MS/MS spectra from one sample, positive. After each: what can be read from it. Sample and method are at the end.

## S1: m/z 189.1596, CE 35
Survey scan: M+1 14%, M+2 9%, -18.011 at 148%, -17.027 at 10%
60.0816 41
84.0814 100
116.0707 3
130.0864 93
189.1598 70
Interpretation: Composition C9H21N2O2+; not identified further. Likely class: Carboxylic acids and derivatives. Confidence 1.00. RT 989 s.
Fragment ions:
- 60.0816 C3H10N+
- 84.0814 C5H10N+
- 130.0864 C6H12NO2+ (C3H9N lost)
- 189.1598 C9H21N2O2+ (precursor)

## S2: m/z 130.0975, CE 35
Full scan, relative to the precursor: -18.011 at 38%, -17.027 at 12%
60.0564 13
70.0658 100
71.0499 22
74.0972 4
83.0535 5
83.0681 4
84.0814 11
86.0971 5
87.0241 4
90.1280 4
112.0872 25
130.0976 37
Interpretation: Composition C5H12N3O+; not identified further. May be an in-source fragment. Confidence 1.00. RT 1179 s.
Fragment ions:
- 70.0658 C4H8N+ (CH4N2O lost)
- 71.0499 C4H7O+ (CH5N3 lost)
- 74.0972 C4H12N+ (CN2O lost)
- 112.0872 C5H10N3+ (H2O lost)
- 130.0976 C5H12N3O+ (precursor)

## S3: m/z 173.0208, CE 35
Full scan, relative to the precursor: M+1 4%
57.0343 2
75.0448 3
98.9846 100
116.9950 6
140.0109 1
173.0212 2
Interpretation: C3H10O6P+; most likely C3H9O6P as [M+H]+. No structure assigned. Confidence 0.97. RT 772 s.
Fragment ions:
- 98.9846 H4O4P+ (C3H6O2 lost)
- 116.9950 H6O5P+ (C3H4O lost)
- 173.0212 C3H10O6P+ (precursor)
Ranked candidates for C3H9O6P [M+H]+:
- Glycerol 3-phosphate, O=P(O)(O)OCC(O)CO, p=0.31
- Glycerol 2-phosphate, O=P(O)(O)OC(CO)CO, p=0.13
- none of these, p=0.56

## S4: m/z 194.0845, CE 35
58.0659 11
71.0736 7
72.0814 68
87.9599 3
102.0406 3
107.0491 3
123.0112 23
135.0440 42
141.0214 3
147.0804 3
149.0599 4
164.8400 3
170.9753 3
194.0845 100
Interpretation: Composition C7H16NO3S+; not identified further. Another ion of the same compound would help confirm this. Confidence 0.97. RT 1398 s.
Fragment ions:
- 58.0659 C3H8N+
- 72.0814 C4H10N+
- 107.0491 C7H7O+ (H9NO2S lost)
- 123.0112 C3H7O3S+ (C4H9N lost)
- 194.0845 C7H16NO3S+ (precursor)

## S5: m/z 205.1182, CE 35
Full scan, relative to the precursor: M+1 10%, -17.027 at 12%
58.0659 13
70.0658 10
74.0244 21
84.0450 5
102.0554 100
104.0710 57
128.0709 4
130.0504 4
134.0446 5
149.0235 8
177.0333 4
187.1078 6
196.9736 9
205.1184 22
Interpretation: Composition C8H17N2O4+; not identified further. Confidence 1.00. RT 764 s.
Fragment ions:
- 58.0659 C3H8N+
- 70.0658 C4H8N+
- 74.0244 C2H4NO2+
- 84.0450 C4H6NO+
- 102.0554 C4H8NO2+
- 104.0710 C4H10NO2+
- 134.0446 C4H8NO4+ (C4H9N lost)
- 187.1078 C8H15N2O3+ (H2O lost)
- 205.1184 C8H17N2O4+ (precursor)

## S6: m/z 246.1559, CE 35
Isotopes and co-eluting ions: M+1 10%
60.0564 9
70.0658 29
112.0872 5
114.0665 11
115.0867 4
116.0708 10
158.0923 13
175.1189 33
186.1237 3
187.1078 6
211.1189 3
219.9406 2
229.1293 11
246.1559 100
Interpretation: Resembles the [M+H]+ spectrum of 2-(2-amino-5-carbamimidamidopentanamido)-3-methylpentanoic acid (CCC(C)C(NC(=O)C(N)CCCN=C(N)N)C(=O)O, m/z 288.2030); the precursor differs by -C3H6. Likely C9H19N5O3, observed as [M+H]+. The link is tentative. RT 753 s.
Fragment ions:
- 70.0658 C4H8N+
- 112.0872 C5H10N3+
- 114.0665 C4H8N3O+
- 115.0867 C5H11N2O+
- 116.0708 C5H10NO2+
- 158.0923 C6H12N3O2+ (C3H8N2O lost)
- 175.1189 C6H15N4O2+ (C3H5NO lost)
- 186.1237 C8H16N3O2+ (CH4N2O lost)
- 187.1078 C8H15N2O3+ (CH5N3 lost)
- 211.1189 C9H15N4O2+ (H2O + NH3 lost)
- 229.1293 C9H17N4O3+ (NH3 lost)
- 246.1559 C9H20N5O3+ (precursor)

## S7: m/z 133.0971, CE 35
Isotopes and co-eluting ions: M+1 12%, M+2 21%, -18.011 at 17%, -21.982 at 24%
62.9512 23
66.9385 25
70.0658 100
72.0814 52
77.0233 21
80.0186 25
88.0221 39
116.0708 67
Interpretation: Composition C5H13N2O2+; not identified further. Confidence 1.00. RT 1023 s.
Fragment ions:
- 70.0658 C4H8N+ (CH5NO2 lost)
- 72.0814 C4H10N+ (CH3NO2 lost)
- 116.0708 C5H10NO2+ (NH3 lost)
Ranked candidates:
- Ornithine, NCCCC(N)C(=O)O as [M+H]+, p=0.16
- 2-(1-aminoethylamino)propanoic acid, CC(N)NC(C)C(=O)O as [M+H]+, p=0.10
- Proline, O=C(O)C1CCCN1 as [M+NH4]+, p=0.07
- 2-(2-aminoethylamino)propanoic acid, CC(NCCN)C(=O)O as [M+H]+, p=0.04
- none of these, p=0.63

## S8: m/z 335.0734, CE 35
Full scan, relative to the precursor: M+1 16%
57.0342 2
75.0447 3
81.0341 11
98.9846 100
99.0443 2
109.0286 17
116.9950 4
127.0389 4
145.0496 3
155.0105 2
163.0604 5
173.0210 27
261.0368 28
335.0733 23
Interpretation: C9H20O11P+; most likely C9H19O11P as [M+H]+. No structure assigned. Likely class: Glycerophospholipids. Confidence 1.00. RT 800 s.
Fragment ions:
- 81.0341 C5H5O+
- 98.9846 H4O4P+
- 109.0286 C6H5O2+
- 127.0389 C6H7O3+
- 163.0604 C6H11O5+
- 173.0210 C3H10O6P+
- 261.0368 C6H14O9P+ (C3H6O2 lost)
- 335.0733 C9H20O11P+ (precursor)
Ranked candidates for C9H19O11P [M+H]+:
- Glycerylphosphoinositol, O=P(O)(OCC(O)CO)OC1C(O)C(O)C(O)C(O)C1O, p=0.39
- O=P(O)(OCC(O)CO)OC1OC(CO)C(O)C(O)C1O, p=0.04
- O=P(O)(OC(CO)CO)OC1C(O)C(O)C(O)C(O)C1O (in silico), p=0.03
- none of these, p=0.54

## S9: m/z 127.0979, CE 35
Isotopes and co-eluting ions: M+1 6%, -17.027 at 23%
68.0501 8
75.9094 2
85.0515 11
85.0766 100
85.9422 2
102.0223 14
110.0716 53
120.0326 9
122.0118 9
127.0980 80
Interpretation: C5H11N4+; most likely C5H10N4 as [M+H]+. No structure assigned. Confidence 0.73. RT 1157 s.
Fragment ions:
- 68.0501 C4H6N+ (CH5N3 lost)
- 85.0766 C4H9N2+ (CH2N2 lost)
- 110.0716 C5H8N3+ (NH3 lost)
- 127.0980 C5H11N4+ (precursor)
Ranked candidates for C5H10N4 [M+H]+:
- 2-(3-cyanopropyl)guanidine, N#CCCCN=C(N)N, p=0.37
- none of these, p=0.63

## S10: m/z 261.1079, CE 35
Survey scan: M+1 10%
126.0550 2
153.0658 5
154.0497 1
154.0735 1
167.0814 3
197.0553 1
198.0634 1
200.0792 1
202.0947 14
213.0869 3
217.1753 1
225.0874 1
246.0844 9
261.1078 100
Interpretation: C10H17N2O6+; most likely C10H16N2O6 as [M+H]+. No structure assigned. Confidence 0.99. RT 749 s.
Fragment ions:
- 126.0550 C6H8NO2+
- 153.0658 C7H9N2O2+
- 154.0497 C7H8NO3+
- 167.0814 C8H11N2O2+ (C2H6O4 lost)
- 197.0553 C8H9N2O4+ (C2H8O2 lost)
- 213.0869 C9H13N2O4+ (CH4O2 lost)
- 225.0874 C10H13N2O4+ (2 H2O lost)
- 246.0844 C9H14N2O6+•
- 261.1078 C10H17N2O6+ (precursor)
Ranked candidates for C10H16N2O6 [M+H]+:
- COC1=C(N)CC(O)(CO)C(O)C1=NCC(=O)O (in silico), p=0.12
- COC1=C(N)C(O)C(O)(CO)CC1=NCC(=O)O (in silico), p=0.07
- none of these, p=0.81

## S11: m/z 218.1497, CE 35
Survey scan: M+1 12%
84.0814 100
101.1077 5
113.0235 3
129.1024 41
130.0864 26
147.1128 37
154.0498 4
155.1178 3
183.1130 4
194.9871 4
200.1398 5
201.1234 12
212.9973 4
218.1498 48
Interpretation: Composition C9H20N3O3+; not identified further. Confidence 1.00. RT 756 s.
Fragment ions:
- 84.0814 C5H10N+
- 101.1077 C5H13N2+
- 129.1024 C6H13N2O+ (C3H7NO2 lost)
- 130.0864 C6H12NO2+ (C3H8N2O lost)
- 147.1128 C6H15N2O2+ (C3H5NO lost)
- 200.1398 C9H18N3O2+ (H2O lost)
- 201.1234 C9H17N2O3+ (NH3 lost)
- 218.1498 C9H20N3O3+ (precursor)

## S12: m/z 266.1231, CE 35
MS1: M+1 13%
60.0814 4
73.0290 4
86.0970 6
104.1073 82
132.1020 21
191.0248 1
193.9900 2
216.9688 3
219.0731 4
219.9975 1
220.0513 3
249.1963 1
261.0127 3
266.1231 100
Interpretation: C10H20NO7+; most likely C10H20NO7 as [M]+. No structure assigned. Confidence 0.94. RT 729 s.
Fragment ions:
- 60.0814 C3H10N+
- 73.0290 C3H5O2+
- 86.0970 C5H12N+
- 104.1073 C5H14NO+
- 132.1020 C6H14NO2+
- 266.1231 C10H20NO7+ (precursor)
Ranked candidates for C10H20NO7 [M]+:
- C[N+](C)(C)CCOC(=O)C(O)C(O)C(O)C(=O)O (in silico), p=0.21
- none of these, p=0.79

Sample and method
Mass spectrometer: Q Exactive
Run details: dose: 90 nM; latitude and longitude as deposited: 48.15 N, 123.01 W; method: HILIC positive mode DDA; treatment: 13C7,15N-labelled homarine; setting: Puget Sound seawater, 8 m depth, summer; material: marine particulate matter on filter; time: 48 hours
Title: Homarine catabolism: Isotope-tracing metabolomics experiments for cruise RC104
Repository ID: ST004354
